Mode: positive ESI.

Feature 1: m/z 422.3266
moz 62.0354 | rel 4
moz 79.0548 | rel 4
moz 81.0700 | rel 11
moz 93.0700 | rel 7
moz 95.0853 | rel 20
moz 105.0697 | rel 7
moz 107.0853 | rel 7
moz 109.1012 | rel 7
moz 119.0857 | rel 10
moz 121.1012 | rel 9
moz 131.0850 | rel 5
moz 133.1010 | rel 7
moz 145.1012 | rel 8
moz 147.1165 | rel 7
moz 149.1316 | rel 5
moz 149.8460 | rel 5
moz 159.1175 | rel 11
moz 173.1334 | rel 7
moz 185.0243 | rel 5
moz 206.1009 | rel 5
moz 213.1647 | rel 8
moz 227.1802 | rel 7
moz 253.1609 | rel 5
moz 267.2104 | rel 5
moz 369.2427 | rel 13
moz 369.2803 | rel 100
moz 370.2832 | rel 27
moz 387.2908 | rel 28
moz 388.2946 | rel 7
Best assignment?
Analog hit: ChenoDeoxyCholic acid | CC(CCC(=O)O)C1CCC2C3C(O)CC4CC(O)CCC4(C)C3CCC12C | [M+NH4]+ | delta +12.0000 | +C. 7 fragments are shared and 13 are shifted. Ion C25H44NO4+, neutral C25H40O4. The link is tentative. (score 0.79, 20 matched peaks). It comes off at 4.0 min.
Peak assignments: m/z 79.0548 C6H7+; m/z 81.0700 C6H9+; m/z 93.0700 C7H9+; m/z 95.0853 C7H11+; m/z 105.0697 C8H9+; m/z 107.0853 C8H11+; m/z 109.1012 C8H13+; m/z 119.0857 C9H11+; m/z 121.1012 C9H13+; m/z 131.0850 C10H11+; m/z 133.1010 C10H13+; m/z 145.1012 C11H13+; m/z 147.1165 C11H15+; m/z 149.1316 C11H17+; m/z 159.1175 C12H15+; m/z 173.1334 C13H17+; m/z 213.1647 C16H21+; m/z 227.1802 C17H23+; m/z 369.2803 C25H37O2+ loss of 2 H2O + NH3; m/z 387.2908 C25H39O3+ loss of H2O + NH3

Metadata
Organism: Mus musculus
Instrument: Q Exactive
Preparation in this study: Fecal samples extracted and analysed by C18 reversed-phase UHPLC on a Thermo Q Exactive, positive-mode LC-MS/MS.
Method: C18 RP UHPLC, Q Exactive, positive mode
Medium: high-fat diet
Latitude and longitude as deposited: 42.06 N, 87.67 W
Time: day 4 of sleep disruption
Material: feces
Treatment: sleep disruption
Strain: C57BL/6N
Title: ONR MouseStudy
Accession: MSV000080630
